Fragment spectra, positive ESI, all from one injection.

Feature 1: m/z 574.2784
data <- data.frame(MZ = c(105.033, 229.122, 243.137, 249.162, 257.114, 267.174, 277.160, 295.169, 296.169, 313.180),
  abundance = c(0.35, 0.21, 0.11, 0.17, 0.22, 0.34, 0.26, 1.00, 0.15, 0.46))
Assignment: C34H40NO7+; most likely C34H36O7 as [M+NH4]+. No structure assigned. Class: Prenol lipids. Confidence 0.93. Eluted at 482 s.
Annotated peaks: m/z 105.033 C7H5O+; m/z 229.122 C15H17O2+; m/z 243.137 C16H19O2+; m/z 249.162 C19H21+; m/z 267.174 C19H23O+; m/z 277.160 C20H21O+; m/z 295.169 C20H23O2+; m/z 296.169 C12H26NO7+; m/z 313.180 C20H25O3+

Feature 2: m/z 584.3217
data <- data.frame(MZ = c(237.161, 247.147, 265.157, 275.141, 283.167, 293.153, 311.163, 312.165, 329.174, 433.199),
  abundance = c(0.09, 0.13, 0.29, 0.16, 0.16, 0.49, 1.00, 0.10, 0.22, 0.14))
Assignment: C33H46NO8+; most likely C33H42O8 as [M+NH4]+. No structure assigned. Class: Prenol lipids. Confidence 0.99. Eluted at 492 s.
Annotated peaks: m/z 247.147 C19H19+; m/z 265.157 C19H21O+; m/z 275.141 C20H19O+; m/z 283.167 C19H23O2+; m/z 293.153 C20H21O2+; m/z 311.163 C20H23O3+; m/z 329.174 C20H25O4+

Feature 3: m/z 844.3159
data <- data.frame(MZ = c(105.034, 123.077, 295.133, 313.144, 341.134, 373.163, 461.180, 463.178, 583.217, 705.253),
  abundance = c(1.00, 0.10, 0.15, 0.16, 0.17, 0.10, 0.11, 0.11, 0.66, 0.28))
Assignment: C45H50NO15+; most likely C45H46O15 as [M+NH4]+. No structure assigned. Confidence 0.99. Eluted at 485 s.
Annotated peaks: m/z 105.034 C7H5O+; m/z 295.133 C19H19O3+; m/z 313.144 C19H21O4+; m/z 341.134 C27H17+; m/z 373.163 C21H25O6+; m/z 461.180 C24H29O9+; m/z 583.217 C31H35O11+; m/z 705.253 C38H41O13+
Ranked candidates for C45H46O15 [M+NH4]+: C=C1C(OC(=O)c2ccccc2)C(OC(=O)c2ccccc2)C(=O)C(C)(C)C2OC2C(C)C(=O)C2(OC(C)=O)C(C1OC(=O)c1ccccc1)C(OC(C)=O)C(C)(O)C2O 0.30; other 0.70

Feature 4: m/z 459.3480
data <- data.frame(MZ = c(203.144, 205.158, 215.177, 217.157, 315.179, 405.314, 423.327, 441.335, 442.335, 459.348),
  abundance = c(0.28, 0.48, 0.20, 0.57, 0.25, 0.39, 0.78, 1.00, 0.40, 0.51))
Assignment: The ion is C29H47O4+. Confidence 0.98. Eluted at 473 s.
Annotated peaks: m/z 203.144 C14H19O+; m/z 205.158 C14H21O+; m/z 405.314 C29H41O+ loss of 3 H2O; m/z 423.327 C29H43O2+ loss of 2 H2O; m/z 441.335 C29H45O3+ loss of H2O; m/z 459.348 precursor

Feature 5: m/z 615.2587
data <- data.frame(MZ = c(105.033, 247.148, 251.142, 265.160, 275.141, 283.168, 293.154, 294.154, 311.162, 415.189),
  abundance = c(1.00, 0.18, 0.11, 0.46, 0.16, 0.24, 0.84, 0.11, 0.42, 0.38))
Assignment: The ion is C36H39O9+. Class: Prenol lipids. Confidence 0.95. Eluted at 471 s.
Annotated peaks: m/z 105.033 C7H5O+; m/z 247.148 C19H19+; m/z 251.142 C18H19O+; m/z 265.160 C19H21O+; m/z 275.141 C20H19O+; m/z 283.168 C19H23O2+; m/z 293.154 C20H21O2+; m/z 311.162 C20H23O3+; m/z 415.189 C27H27O4+

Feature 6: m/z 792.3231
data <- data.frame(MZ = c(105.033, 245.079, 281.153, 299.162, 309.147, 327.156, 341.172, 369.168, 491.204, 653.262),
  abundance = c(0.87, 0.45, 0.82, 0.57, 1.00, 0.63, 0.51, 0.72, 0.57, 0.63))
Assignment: The ion is C42H50NO14+. Class: Prenol lipids. Confidence 0.98. Eluted at 497 s.
Annotated peaks: m/z 105.033 C7H5O+; m/z 245.079 C14H13O4+; m/z 281.153 C19H21O2+; m/z 299.162 C19H23O3+; m/z 309.147 C20H21O3+; m/z 341.172 C21H25O4+; m/z 369.168 C22H25O5+; m/z 491.204 C29H31O7+

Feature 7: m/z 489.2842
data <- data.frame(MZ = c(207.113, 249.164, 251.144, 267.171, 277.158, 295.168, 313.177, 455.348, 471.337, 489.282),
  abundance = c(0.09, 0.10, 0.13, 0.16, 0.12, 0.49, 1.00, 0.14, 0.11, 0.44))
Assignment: The ion is C28H41O7+. Confidence 0.91. Eluted at 500 s.
Annotated peaks: m/z 249.164 C19H21+; m/z 251.144 C18H19O+; m/z 295.168 C20H23O2+; m/z 313.177 C20H25O3+; m/z 489.282 precursor

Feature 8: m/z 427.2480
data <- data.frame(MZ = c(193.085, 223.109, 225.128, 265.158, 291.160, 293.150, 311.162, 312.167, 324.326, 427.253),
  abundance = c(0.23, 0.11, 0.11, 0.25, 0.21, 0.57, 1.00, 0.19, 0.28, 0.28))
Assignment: The ion is C26H35O5+. Confidence 0.92. Eluted at 487 s.
Annotated peaks: m/z 193.085 C11H13O3+; m/z 225.128 C16H17O+; m/z 265.158 C19H21O+; m/z 291.160 C17H23O4+; m/z 311.162 C20H23O3+; m/z 427.253 precursor

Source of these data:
Species: Euphorbia cyparissias
Acquired on: Maxis II q-TOF
Study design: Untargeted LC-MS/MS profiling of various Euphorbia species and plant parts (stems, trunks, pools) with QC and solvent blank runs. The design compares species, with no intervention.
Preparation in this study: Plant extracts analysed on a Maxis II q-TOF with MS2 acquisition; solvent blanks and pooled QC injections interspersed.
Study: Various plant parts
Keywords: Euphorbia, LC-MS
